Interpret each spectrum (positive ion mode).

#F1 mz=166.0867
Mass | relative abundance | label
77.040 | 6 | 
79.056 | 4 | 
84.960 | 3 | 
91.055 | 12 | C7H7+ benzyl/tropylium
93.070 | 8 | C7H9+ (*Cc1ccccc1)
95.050 | 2 | C6H7O+ (loss of C3H5NO)
103.055 | 88 | C8H7+ (loss of CH5NO2)
104.058 | 8 | 
105.046 | 3 | 
118.066 | 3 | C8H8N+ (loss of CH4O2)
119.072 | 2 | 
120.081 | 100 | C8H10N+ phenylalanine immonium
121.084 | 10 | 
ID: [M+H]+, C9H11NO2, NC(Cc1ccccc1)C(=O)O, Phenylalanine [level 2]. Compound class: Carboxylic acids and derivatives. Observed at 0.6 min.

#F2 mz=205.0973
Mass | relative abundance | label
91.056 | 4 | 
115.055 | 18 | C9H7+ (loss of C2H6N2O2)
116.058 | 5 | 
117.057 | 11 | C8H7N+•
118.065 | 100 | C8H8N+ (*c1c[nH]c2ccccc12)
119.071 | 4 | 
130.065 | 13 | C9H8N+ indolylmethyl (quinolinium)
132.081 | 27 | C9H10N+ (*Cc1c[nH]c2ccccc12)
142.066 | 16 | C10H8N+ (loss of CH5NO2)
143.073 | 42 | C10H9N+•
144.080 | 49 | C10H10N+ (loss of CH3NO2)
146.060 | 76 | C9H8NO+ (loss of C2H5NO)
147.065 | 11 | 
159.092 | 12 | C10H11N2+ tryptophan immonium
160.075 | 6 | 
170.060 | 20 | C11H8NO+ (loss of H2O + NH3)
171.063 | 3 | 
188.070 | 12 | C11H10NO2+ (loss of NH3)
ID: [M+H]+, C11H12N2O2, NC(Cc1c[nH]c2ccccc12)C(=O)O, Tryptophan [level 2]. Observed at 1.0 min.

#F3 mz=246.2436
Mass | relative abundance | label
70.065 | 3 | 
88.075 | 11 | 
98.988 | 2 | 
102.090 | 2 | 
106.087 | 10 | 
184.207 | 2 | C12H26N+ (loss of C2H6O2)
202.219 | 5 | 
206.925 | 2 | 
228.232 | 18 | C14H30NO+ (loss of H2O)
229.228 | 2 | 
244.209 | 3 | 
246.243 | 100 | precursor
ID: Composition C14H32NO2+; not identified further. Estimated probability 1.00. Observed at 5.1 min.

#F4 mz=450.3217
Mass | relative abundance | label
119.085 | 13 | C9H11+
147.116 | 19 | C11H15+
149.133 | 14 | C11H17+
158.082 | 22 | C7H12NO3+
159.117 | 13 | C12H15+
161.133 | 27 | C12H17+
175.149 | 23 | C13H19+
177.126 | 18 | 
189.165 | 14 | C14H21+
201.165 | 45 | C15H21+
215.180 | 24 | C16H23+
229.160 | 12 | C16H21O+
321.259 | 55 | C24H33+
322.260 | 15 | 
339.269 | 78 | C24H35O+
340.271 | 20 | 
414.301 | 100 | C26H40NO3+ (loss of 2 H2O)
415.306 | 29 | 
ID: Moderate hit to Glycoursodeoxycholic acid, N(CC(=O)O)C(=O)CCC(C)C1CCC2C3C(O)CC4CC(O)CCC4(C)C3CCC12C; C26H43NO5 as [M+H]+. The formula is firmer than the structure. Alternative with the same formula: glycodeoxycholic acid (CC(CCC(=O)NCC(=O)O)C1CCC2C3CCC4CC(O)CCC4(C)C3CC(O)C12C). Observed at 5.8 min.

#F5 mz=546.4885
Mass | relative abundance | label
184.886 | 8 | 
298.346 | 23 | C20H44N+
493.993 | 8 | 
528.477 | 20 | C35H62NO2+ (loss of H2O)
529.492 | 14 | 
546.487 | 100 | precursor
ID: Composition C35H64NO3+; not identified further. Estimated probability 0.91. Observed at 9.5 min.

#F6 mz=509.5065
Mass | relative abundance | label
123.042 | 6 | 
181.084 | 4 | 
193.084 | 4 | 
226.217 | 16 | C14H28NO+
237.110 | 5 | 
253.266 | 12 | 
254.249 | 100 | C16H32NO+
255.252 | 17 | 
271.274 | 23 | C16H35N2O+
281.297 | 18 | C18H37N2+
282.280 | 99 | C18H36NO+
283.283 | 27 | 
299.308 | 13 | C18H39N2O+
310.311 | 16 | C20H40NO+
311.315 | 5 | 
327.334 | 4 | 
507.334 | 12 | 
509.505 | 4 | precursor
ID: Ion C32H65N2O2+, likely [M+H]+ of C32H64N2O2; structure open. Estimated probability 0.95. Observed at 11.2 min.
Structure candidates for C32H64N2O2 [M+H]+, most likely first: N-[2-(tetradecanoylamino)ethyl]hexadecanamide, CCCCCCCCCCCCCCCC(=O)NCCNC(=O)CCCCCCCCCCCCC: 0.50; something else: 0.50

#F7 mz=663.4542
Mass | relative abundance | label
158.964 | 4 | 
181.086 | 3 | 
311.292 | 5 | 
383.145 | 9 | 
439.204 | 36 | C26H32O4P+
440.207 | 13 | 
495.265 | 100 | C30H40O4P+
496.269 | 34 | 
497.270 | 3 | 
551.330 | 63 | C34H48O4P+
552.332 | 25 | 
553.334 | 4 | 
607.392 | 34 | C38H56O4P+ (loss of C4H8)
608.396 | 13 | 
609.392 | 6 | 
661.484 | 4 | 
663.457 | 21 | precursor
ID: Level 2: Tris(2,4-di-tert-butylphenyl)phosphate | C42H63O4P | [M+H]+ | CC(C)(C)c1ccc(OP(=O)(Oc2ccc(C(C)(C)C)cc2C(C)(C)C)Oc2ccc(C(C)(C)C)cc2C(C)(C)C)c(C(C)(C)C)c1. Observed at 11.9 min.

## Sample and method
Organism: Homo sapiens
Mass spectrometer: maXis
Preparation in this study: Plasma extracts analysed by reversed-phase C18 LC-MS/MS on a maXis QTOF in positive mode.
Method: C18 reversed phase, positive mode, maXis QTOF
Material: blood plasma
Title: ONR - Human-Plasma - QTOF
Keywords: human, plasma
